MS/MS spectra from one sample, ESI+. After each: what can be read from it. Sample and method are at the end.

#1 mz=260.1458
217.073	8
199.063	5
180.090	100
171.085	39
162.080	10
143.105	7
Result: Unknown. RT = 51 s

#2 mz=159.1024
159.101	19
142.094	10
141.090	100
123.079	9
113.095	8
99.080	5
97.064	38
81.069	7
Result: Likely formula C8H14O3 ([M+H]+, ion C8H15O3+). Confidence 0.99. RT = 62 s.
Candidates for C8H14O3 [M+H]+, with the chance of each: 7-keto-n-caprylic acid, CC(=O)CCCCCC(=O)O: 0.10; other: 0.90
Peak formulas, by exact mass: 159.101 precursor; 141.090 C8H13O2+; 113.095 C7H13O+; 99.080 C6H11O+; 97.064 C6H9O+; 81.069 C6H9+

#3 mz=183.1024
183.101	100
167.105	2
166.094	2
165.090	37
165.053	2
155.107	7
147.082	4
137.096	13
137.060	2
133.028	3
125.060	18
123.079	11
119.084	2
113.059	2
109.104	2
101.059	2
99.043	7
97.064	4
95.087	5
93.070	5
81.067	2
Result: Ion formula C10H15O3+; adduct and structure open. Confidence 1.00. RT = 78 s.
Peak formulas, by exact mass: 183.101 precursor; 165.090 C10H13O2+; 155.107 C9H15O2+; 137.096 C9H13O+; 137.060 C8H9O2+; 125.060 C7H9O2+; 123.079 C8H11O+; 113.059 C6H9O2+; 101.059 C5H9O2+; 99.043 C5H7O2+; 97.064 C6H9O+; 93.070 C7H9+

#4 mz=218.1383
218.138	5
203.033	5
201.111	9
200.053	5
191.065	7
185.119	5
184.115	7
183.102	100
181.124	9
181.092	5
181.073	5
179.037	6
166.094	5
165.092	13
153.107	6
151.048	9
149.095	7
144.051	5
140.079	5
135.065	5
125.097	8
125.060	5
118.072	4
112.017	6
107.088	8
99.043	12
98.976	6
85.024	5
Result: Ion formula C10H20NO4+; adduct and structure open. Confidence 0.99. RT = 78 s.
Peak formulas, by exact mass: 218.138 precursor; 201.111 C10H17O4+; 183.102 C10H15O3+; 135.065 C5H11O4+; 99.043 C5H7O2+

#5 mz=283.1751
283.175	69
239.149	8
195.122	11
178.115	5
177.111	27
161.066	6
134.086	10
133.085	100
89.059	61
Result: Tentative: Hexaethylene glycol (C12H26O7, [M+H]+), C(COCCOCCOCCOCCO)OCCO, or a close isomer. Compound class: Organic oxygen compounds / Organooxygen compounds. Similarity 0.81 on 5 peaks. RT = 104 s.
Peak formulas, by exact mass: 283.175 precursor; 239.149 C10H23O6+; 195.122 C8H19O5+; 177.111 C8H17O4+; 133.085 C6H13O3+; 89.059 C4H9O2+

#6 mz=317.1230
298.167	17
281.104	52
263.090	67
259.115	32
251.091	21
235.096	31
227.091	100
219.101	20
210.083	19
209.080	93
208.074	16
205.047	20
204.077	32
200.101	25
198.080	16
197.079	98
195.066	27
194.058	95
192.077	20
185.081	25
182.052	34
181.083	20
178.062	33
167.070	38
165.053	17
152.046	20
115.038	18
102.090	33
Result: Likely formula C14H20O8 ([M+H]+, ion C14H21O8+). Confidence 0.95. RT = 112 s.
Peak formulas, by exact mass: 263.090 C14H15O5+; 259.115 C12H19O6+; 251.091 C13H15O5+; 235.096 C13H15O4+; 227.091 C11H15O5+; 219.101 C13H15O3+; 209.080 C11H13O4+; 204.077 C12H12O3+•; 197.079 C10H13O4+; 192.077 C11H12O3+•; 178.062 C10H10O3+•; 167.070 C9H11O3+; 152.046 C8H8O3+•; 115.038 C5H7O3+

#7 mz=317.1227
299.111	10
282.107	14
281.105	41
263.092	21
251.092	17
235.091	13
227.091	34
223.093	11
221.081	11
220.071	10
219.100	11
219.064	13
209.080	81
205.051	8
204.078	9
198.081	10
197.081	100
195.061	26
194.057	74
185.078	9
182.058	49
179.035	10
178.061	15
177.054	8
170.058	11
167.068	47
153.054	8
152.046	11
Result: Likely formula C14H20O8 ([M+H]+, ion C14H21O8+). Confidence 0.95. RT = 114 s.
Peak formulas, by exact mass: 299.111 C14H19O7+; 227.091 C11H15O5+; 221.081 C12H13O4+; 219.100 C13H15O3+; 219.064 C12H11O4+; 209.080 C11H13O4+; 197.081 C10H13O4+; 194.057 C10H10O4+•; 170.058 C8H10O4+•; 153.054 C8H9O3+; 152.046 C8H8O3+•

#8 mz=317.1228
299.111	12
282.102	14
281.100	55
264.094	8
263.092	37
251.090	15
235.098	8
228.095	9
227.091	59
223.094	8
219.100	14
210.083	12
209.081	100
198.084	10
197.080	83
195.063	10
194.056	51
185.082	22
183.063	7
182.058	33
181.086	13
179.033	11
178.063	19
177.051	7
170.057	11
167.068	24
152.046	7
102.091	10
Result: Likely formula C14H20O8 ([M+H]+, ion C14H21O8+). Confidence 0.99. RT = 115 s.
Peak formulas, by exact mass: 299.111 C14H19O7+; 281.100 C14H17O6+; 251.090 C13H15O5+; 227.091 C11H15O5+; 219.100 C13H15O3+; 209.081 C11H13O4+; 197.080 C10H13O4+; 195.063 C10H11O4+; 194.056 C10H10O4+•; 181.086 C10H13O3+; 170.057 C8H10O4+•

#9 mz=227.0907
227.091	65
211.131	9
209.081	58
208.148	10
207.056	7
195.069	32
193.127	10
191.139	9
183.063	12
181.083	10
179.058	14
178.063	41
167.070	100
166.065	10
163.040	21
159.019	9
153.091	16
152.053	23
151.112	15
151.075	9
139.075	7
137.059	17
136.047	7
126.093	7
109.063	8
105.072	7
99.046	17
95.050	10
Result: Ion formula C11H15O5+; adduct and structure open. Confidence 0.95. RT = 115 s.
Peak formulas, by exact mass: 227.091 precursor; 209.081 C11H13O4+; 167.070 C9H11O3+; 153.091 C9H13O2+; 151.075 C9H11O2+; 139.075 C8H11O2+; 137.059 C8H9O2+

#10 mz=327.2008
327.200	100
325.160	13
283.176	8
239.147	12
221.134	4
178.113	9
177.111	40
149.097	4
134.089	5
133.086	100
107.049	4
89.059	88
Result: Best structure, with high confidence: heptaethylene glycol, OCCOCCOCCOCCOCCOCCOCCO (C14H30O8, [M+H]+). Class: Organooxygen compounds. Confidence 0.93. RT = 120 s.
Candidates for C14H30O8 [M+H]+, with the chance of each: heptaethylene glycol, OCCOCCOCCOCCOCCOCCOCCO: 0.93; other: 0.07
Peak formulas, by exact mass: 327.200 precursor; 239.147 C10H23O6+; 177.111 C8H17O4+; 133.086 C6H13O3+; 107.049 C7H7O+; 89.059 C4H9O2+

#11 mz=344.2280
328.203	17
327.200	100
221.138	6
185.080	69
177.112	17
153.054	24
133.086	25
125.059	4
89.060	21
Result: Best structure, with high confidence: heptaethylene glycol, OCCOCCOCCOCCOCCOCCOCCO (C14H30O8, [M+NH4]+). Class: Organooxygen compounds. Confidence 0.92. RT = 122 s.
Candidates for C14H30O8 [M+NH4]+, with the chance of each: heptaethylene glycol, OCCOCCOCCOCCOCCOCCOCCO: 0.92; other: 0.08
Peak formulas, by exact mass: 327.200 C14H31O8+; 185.080 C9H13O4+; 177.112 C8H17O4+; 153.054 C8H9O3+; 133.086 C6H13O3+; 125.059 C7H9O2+; 89.060 C4H9O2+

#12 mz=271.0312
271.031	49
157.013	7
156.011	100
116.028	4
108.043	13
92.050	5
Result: Putatively sulfamethizole (C9H10N4O2S2, [M+H]+): Cc1nnc(NS(=O)(=O)c2ccc(N)cc2)s1. Belongs to Benzenoids / Benzene and substituted derivatives. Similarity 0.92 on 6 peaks. RT = 126 s.
Peak formulas, by exact mass: 271.031 precursor; 156.011 C6H6NO2S+; 92.050 C6H6N+

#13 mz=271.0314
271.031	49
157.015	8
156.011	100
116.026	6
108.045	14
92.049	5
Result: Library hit: sulfamethizole; C9H10N4O2S2; [M+H]+; c1cc(N)ccc1S(=O)(=O)Nc1nnc(C)s1. (Benzene and substituted derivatives). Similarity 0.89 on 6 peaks. RT = 127 s.
Peak formulas, by exact mass: 271.031 precursor; 156.011 C6H6NO2S+; 92.049 C6H6N+

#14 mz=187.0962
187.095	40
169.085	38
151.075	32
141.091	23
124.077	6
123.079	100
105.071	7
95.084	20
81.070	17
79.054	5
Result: Likely formula C9H14O4 ([M+H]+, ion C9H15O4+). Confidence 0.95. RT = 128 s.
Candidates for C9H14O4 [M+H]+, with the chance of each: 3-(7-oxooxepan-2-yl)propanoic acid, O=C(O)CCC1CCCCC(=O)O1: 0.06; other: 0.94
Peak formulas, by exact mass: 187.095 precursor; 169.085 C9H13O3+; 151.075 C9H11O2+; 141.091 C8H13O2+; 123.079 C8H11O+; 95.084 C7H11+; 81.070 C6H9+; 79.054 C6H7+

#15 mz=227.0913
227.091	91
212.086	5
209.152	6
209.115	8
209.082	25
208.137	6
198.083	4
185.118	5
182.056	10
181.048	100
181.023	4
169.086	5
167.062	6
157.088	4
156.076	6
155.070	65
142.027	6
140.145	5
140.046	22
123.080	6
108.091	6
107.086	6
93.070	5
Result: Likely formula C11H14O5 ([M+H]+, ion C11H15O5+). Class: Organooxygen compounds. Confidence 0.93. RT = 130 s.
Candidates for C11H14O5 [M+H]+, with the chance of each: COc1cc(C(=O)CCO)cc(OC)c1O: 0.33; 3-hydroxy-1-(2-hydroxy-4,5-dimethoxyphenyl)propan-1-one, COc1cc(O)c(C(=O)CCO)cc1OC: 0.15; 3-hydroxy-1-(3-hydroxy-4,5-dimethoxyphenyl)propan-1-one, COc1cc(C(=O)CCO)cc(O)c1OC: 0.06; 3-hydroxy-1-(2-hydroxy-4,6-dimethoxyphenyl)propan-1-one, COc1cc(O)c(C(=O)CCO)c(OC)c1: 0.03; other: 0.43
Peak formulas, by exact mass: 227.091 precursor; 182.056 C9H10O4+•; 181.048 C9H9O4+; 169.086 C9H13O3+; 155.070 C8H11O3+; 140.046 C7H8O3+•; 123.080 C8H11O+; 107.086 C8H11+; 93.070 C7H9+

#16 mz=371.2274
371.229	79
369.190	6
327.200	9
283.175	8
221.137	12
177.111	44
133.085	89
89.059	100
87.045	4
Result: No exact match. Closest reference: decaethylene glycol, OCCOCCOCCOCCOCCOCCOCCOCCOCCOCCO ([M+H]+ 459.2800), shifted by -88.0524 (-C4H8O2). Likely C16H34O9, observed as [M+H]+. The link is tentative. RT = 133 s.
Peak formulas, by exact mass: 371.229 precursor; 327.200 C14H31O8+; 283.175 C12H27O7+; 221.137 C10H21O5+; 177.111 C8H17O4+; 133.085 C6H13O3+; 89.059 C4H9O2+

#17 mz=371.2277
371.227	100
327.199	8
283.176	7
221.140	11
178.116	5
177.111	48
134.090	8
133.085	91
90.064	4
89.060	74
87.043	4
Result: Ion formula C16H35O9+; adduct and structure open. Class: Organooxygen compounds. Confidence 0.99. RT = 134 s.
Peak formulas, by exact mass: 371.227 precursor; 327.199 C14H31O8+; 177.111 C8H17O4+; 133.085 C6H13O3+; 89.060 C4H9O2+; 87.043 C4H7O2+

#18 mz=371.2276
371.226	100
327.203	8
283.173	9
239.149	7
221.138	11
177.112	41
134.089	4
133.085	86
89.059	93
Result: Ion formula C16H35O9+; adduct and structure open. Class: Organooxygen compounds. Confidence 0.99. RT = 135 s.
Peak formulas, by exact mass: 371.226 precursor; 239.149 C10H23O6+; 221.138 C10H21O5+; 177.112 C8H17O4+; 133.085 C6H13O3+; 89.059 C4H9O2+

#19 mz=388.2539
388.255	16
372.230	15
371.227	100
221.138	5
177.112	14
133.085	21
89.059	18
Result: Best structure, with high confidence: Octaethylene glycol, OCCOCCOCCOCCOCCOCCOCCOCCO (C16H34O9, [M+NH4]+). Class: Organooxygen compounds. Confidence 0.90. RT = 136 s.
Candidates for C16H34O9 [M+NH4]+, with the chance of each: Octaethylene glycol, OCCOCCOCCOCCOCCOCCOCCOCCO: 0.90; other: 0.10
Peak formulas, by exact mass: 388.255 precursor; 371.227 C16H35O9+; 177.112 C8H17O4+; 133.085 C6H13O3+; 89.059 C4H9O2+

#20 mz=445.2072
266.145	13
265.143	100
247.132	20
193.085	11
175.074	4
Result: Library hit: C1C(OC2OC(CO)C(O)C(O)C2O)CC2(C)OCC1(C)C2(O)C=CC(C)=CC(=O)O; C21H32O10; [M+H]+. No standard was run, so an isomer is possible. Class: Lipids and lipid-like molecules > Prenol lipids. RT = 139 s.
Peak formulas, by exact mass: 265.143 C15H21O4+; 247.132 C15H19O3+; 193.085 C11H13O3+; 175.074 C11H11O2+

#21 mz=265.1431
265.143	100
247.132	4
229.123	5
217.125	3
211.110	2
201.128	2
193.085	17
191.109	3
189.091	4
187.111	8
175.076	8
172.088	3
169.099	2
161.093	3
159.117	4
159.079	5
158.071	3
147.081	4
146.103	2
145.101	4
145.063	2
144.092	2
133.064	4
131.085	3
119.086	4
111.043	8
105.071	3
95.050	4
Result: Ion formula C15H21O4+; adduct and structure open. Confidence 1.00. RT = 140 s.
Peak formulas, by exact mass: 265.143 precursor; 247.132 C15H19O3+; 211.110 C15H15O+; 193.085 C11H13O3+; 189.091 C12H13O2+; 187.111 C13H15O+; 175.076 C11H11O2+; 172.088 C12H12O+•; 159.079 C11H11O+; 158.071 C11H10O+•; 147.081 C10H11O+; 145.101 C11H13+; 133.064 C9H9O+; 131.085 C10H11+; 119.086 C9H11+; 111.043 C6H7O2+; 95.050 C6H7O+

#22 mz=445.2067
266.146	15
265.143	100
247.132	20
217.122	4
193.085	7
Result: [M+H]+ of C21H32O10; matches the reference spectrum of CC(C=CC1(O)C2(C)COC1(C)CC(OC1OC(CO)C(O)C(O)C1O)C2)=CC(=O)O. No standard was run, so an isomer is possible. Class: Lipids and lipid-like molecules > Prenol lipids. RT = 140 s.
Peak formulas, by exact mass: 265.143 C15H21O4+; 247.132 C15H19O3+; 217.122 C14H17O2+; 193.085 C11H13O3+
